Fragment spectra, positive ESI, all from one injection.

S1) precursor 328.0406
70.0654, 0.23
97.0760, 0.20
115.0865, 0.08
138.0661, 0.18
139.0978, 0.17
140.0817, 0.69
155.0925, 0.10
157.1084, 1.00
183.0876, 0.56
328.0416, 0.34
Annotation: C11H15BrN5O2+; most likely C11H14BrN5O2 as [M+H]+. No structure assigned. Confidence 0.91. RT 2.5 min.
Annotated peaks: 328.0416 precursor; 183.0876 C7H11N4O2+ (loss of C4H4BrN); 157.1084 C6H13N4O+ (loss of C5H2BrNO); 155.0925 C6H11N4O+ (loss of C5H4BrNO); 140.0817 C6H10N3O+ (loss of C5H5BrN2O); 139.0978 C6H11N4+ (loss of C5H4BrNO2); 138.0661 C6H8N3O+ (loss of C5H7BrN2O); 115.0865 C5H11N2O+; 97.0760 C5H9N2+; 70.0654 C4H8N+
Possible structures for C11H14BrN5O2 [M+H]+ (probability): NC1=NC(CCCNC(=O)c2cc(Br)c[nH]2)C(=O)N1 (in silico), p=0.17; not listed, p=0.83

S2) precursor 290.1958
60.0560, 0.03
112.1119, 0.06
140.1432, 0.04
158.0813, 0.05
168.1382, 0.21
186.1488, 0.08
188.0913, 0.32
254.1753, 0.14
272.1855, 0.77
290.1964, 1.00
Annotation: C14H28NO5+; most likely C14H27NO5 as [M+H]+. No structure assigned. Confidence 0.75. RT 2.6 min.
Annotated peaks: 290.1964 precursor; 272.1855 C14H26NO4+ (loss of H2O); 254.1753 C14H24NO3+ (loss of 2 H2O); 188.0913 C8H14NO4+ (loss of C6H14O); 186.1488 C10H20NO2+ (loss of C4H8O3); 168.1382 C10H18NO+ (loss of C4H10O4); 158.0813 C7H12NO3+ (loss of C7H16O2); 140.1432 C9H18N+ (loss of C5H10O5); 112.1119 C7H14N+ (loss of C7H14O5)

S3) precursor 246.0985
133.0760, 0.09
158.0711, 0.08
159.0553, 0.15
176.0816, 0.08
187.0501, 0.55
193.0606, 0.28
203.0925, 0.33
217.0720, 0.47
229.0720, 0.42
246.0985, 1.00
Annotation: Ion formula C11H12N5O2+; adduct and structure open. Confidence 1.00. RT 2.8 min.
Annotated peaks: 246.0985 precursor; 229.0720 C11H9N4O2+ (loss of NH3); 217.0720 C10H9N4O2+ (loss of CH3N); 203.0925 C10H11N4O+ (loss of HNCO); 187.0501 C10H7N2O2+ (loss of CH5N3); 176.0816 C9H10N3O+ (loss of C2H2N2O); 159.0553 C9H7N2O+ (loss of C2H5N3O); 158.0711 C9H8N3+ (loss of C2H4N2O2); 133.0760 C8H9N2+ (loss of C3H3N3O2)

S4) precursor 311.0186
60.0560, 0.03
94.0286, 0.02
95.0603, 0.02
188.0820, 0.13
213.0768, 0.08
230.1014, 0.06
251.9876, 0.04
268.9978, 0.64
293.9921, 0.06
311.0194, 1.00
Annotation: Unknown. RT 2.6 min.

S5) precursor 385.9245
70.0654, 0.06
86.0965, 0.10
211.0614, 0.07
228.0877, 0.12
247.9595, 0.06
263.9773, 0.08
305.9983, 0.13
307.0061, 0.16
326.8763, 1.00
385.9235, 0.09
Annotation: C11H10Br2N5O+; most likely C11H9Br2N5O as [M+H]+. No structure assigned. Confidence 0.97. RT 2.7 min.
Annotated peaks: 385.9235 precursor; 326.8763 C10H5Br2N2O+ (loss of CH5N3); 307.0061 C11H10BrN5O+•; 305.9983 C11H9BrN5O+ (loss of HBr); 263.9773 C10H7BrN3O+ (loss of CH3BrN2); 211.0614 C11H7N4O+ (loss of H3Br2N); 70.0654 C4H8N+
Possible structures for C11H9Br2N5O [M+H]+ (probability): Stevensine, Nc1nc(C2=CCNC(=O)c3[nH]c(Br)c(Br)c32)c[nH]1, p=0.13; N=C1NC2c3c([nH]c(Br)c3Br)C(=O)N3C=CCC23N1 (in silico), p=0.06; NC1=NC23C=CCN2C(=O)c2cc(Br)c(Br)n2C3N1 (in silico), p=0.03; not listed, p=0.78

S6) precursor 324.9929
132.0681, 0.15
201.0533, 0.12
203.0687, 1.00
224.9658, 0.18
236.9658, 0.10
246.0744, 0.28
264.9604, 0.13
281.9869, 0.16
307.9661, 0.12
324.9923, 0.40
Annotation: C11H10BrN4O3+; most likely C11H9BrN4O3 as [M+H]+. No structure assigned. Confidence 0.99. RT 2.7 min.
Annotated peaks: 324.9923 precursor; 307.9661 C11H7BrN3O3+ (loss of NH3); 281.9869 C10H9BrN3O2+ (loss of HNCO); 264.9604 C10H6BrN2O2+ (loss of CH4N2O); 246.0744 C11H10N4O3+•; 236.9658 C9H6BrN2O+ (loss of C2H4N2O2); 224.9658 C8H6BrN2O+ (loss of C3H4N2O2); 203.0687 C10H9N3O2+•; 201.0533 C10H7N3O2+•; 132.0681 C8H8N2+•
Possible structures for C11H9BrN4O3 [M+H]+ (probability): O=C1NC(=O)C(=C2CCNC(=O)c3[nH]cc(Br)c32)N1, p=0.11; O=C1N=C(C2CCNC(=O)c3[nH]c(Br)cc32)C(=O)N1 (in silico), p=0.05; not listed, p=0.84

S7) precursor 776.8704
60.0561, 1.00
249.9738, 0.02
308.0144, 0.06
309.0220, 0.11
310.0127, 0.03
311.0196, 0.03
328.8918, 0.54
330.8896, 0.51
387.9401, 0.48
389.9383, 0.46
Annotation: Not annotated. RT 2.6 min.

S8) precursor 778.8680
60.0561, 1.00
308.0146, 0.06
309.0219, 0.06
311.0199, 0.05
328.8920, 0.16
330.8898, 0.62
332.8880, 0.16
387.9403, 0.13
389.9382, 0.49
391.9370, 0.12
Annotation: Not annotated. RT 2.6 min.

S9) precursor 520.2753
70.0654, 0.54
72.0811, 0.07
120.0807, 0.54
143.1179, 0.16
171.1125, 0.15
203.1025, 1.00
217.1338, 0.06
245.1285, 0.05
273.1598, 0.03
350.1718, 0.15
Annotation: C25H38N5O7+; most likely C25H37N5O7 as [M+H]+. No structure assigned. Class: Polypeptides. Confidence 1.00. RT 2.7 min.
Annotated peaks: 350.1718 C17H24N3O5+ (loss of C8H14N2O2); 245.1285 C14H17N2O2+; 217.1338 C13H17N2O+; 203.1025 C8H15N2O4+; 171.1125 C8H15N2O2+; 143.1179 C7H15N2O+; 120.0807 C8H10N+; 72.0811 C4H10N+; 70.0654 C4H8N+
Possible structures for C25H37N5O7 [M+H]+ (probability): CC(N)C(=O)NC(C(=O)NC(Cc1ccccc1)C(=O)N1CCCC1C(=O)NC(CO)C(=O)O)C(C)C (in silico), p=0.14; not listed, p=0.86

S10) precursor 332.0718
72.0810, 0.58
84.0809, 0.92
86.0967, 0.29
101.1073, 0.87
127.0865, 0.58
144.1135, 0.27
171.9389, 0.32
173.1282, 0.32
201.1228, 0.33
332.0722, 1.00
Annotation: C11H19BrN5O2+; most likely C11H18BrN5O2 as [M+H]+. No structure assigned. Class: Carboxylic acids and derivatives. Confidence 0.90. RT 2.4 min.
Annotated peaks: 332.0722 precursor; 173.1282 C8H17N2O2+ (loss of C3H2BrN3); 171.9389 C5H3BrNO+ (loss of C6H16N4O); 144.1135 C6H14N3O+ (loss of C5H5BrN2O); 127.0865 C6H11N2O+; 101.1073 C5H13N2+; 86.0967 C5H12N+; 84.0809 C5H10N+; 72.0810 C4H10N+

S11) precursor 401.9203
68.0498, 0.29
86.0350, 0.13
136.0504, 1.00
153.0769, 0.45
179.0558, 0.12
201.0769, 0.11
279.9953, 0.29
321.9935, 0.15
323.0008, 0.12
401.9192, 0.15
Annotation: C11H10Br2N5O2+; most likely C11H9Br2N5O2 as [M+H]+. No structure assigned. Class: Carboxylic acids and derivatives. Confidence 0.96. RT 2.8 min.
Annotated peaks: 401.9192 precursor; 323.0008 C11H10BrN5O2+•; 321.9935 C11H9BrN5O2+ (loss of HBr); 279.9953 C10H9BrN4O+•; 201.0769 C10H9N4O+; 179.0558 C7H7N4O2+; 153.0769 C6H9N4O+; 136.0504 C6H6N3O+; 68.0498 C4H6N+
Possible structures for C11H9Br2N5O2 [M+H]+ (probability): NC1=NC(=O)C(=CC2CNC(=O)c3cc(Br)c(Br)n32)N1 (in silico), p=0.16; not listed, p=0.84

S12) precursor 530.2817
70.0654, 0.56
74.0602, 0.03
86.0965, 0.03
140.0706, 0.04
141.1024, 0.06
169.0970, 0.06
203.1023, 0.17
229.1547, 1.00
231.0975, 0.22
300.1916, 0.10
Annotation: C23H40N5O9+; most likely C23H39N5O9 as [M+H]+. No structure assigned. Class: Polypeptides. Confidence 0.98. RT 2.3 min.
Annotated peaks: 300.1916 C14H26N3O4+; 231.0975 C9H15N2O5+; 229.1547 C11H21N2O3+; 203.1023 C8H15N2O4+; 169.0970 C8H13N2O2+; 141.1024 C7H13N2O+; 70.0654 C4H8N+

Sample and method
Source given for the study: environmental samples
MS platform: Q Exactive
Study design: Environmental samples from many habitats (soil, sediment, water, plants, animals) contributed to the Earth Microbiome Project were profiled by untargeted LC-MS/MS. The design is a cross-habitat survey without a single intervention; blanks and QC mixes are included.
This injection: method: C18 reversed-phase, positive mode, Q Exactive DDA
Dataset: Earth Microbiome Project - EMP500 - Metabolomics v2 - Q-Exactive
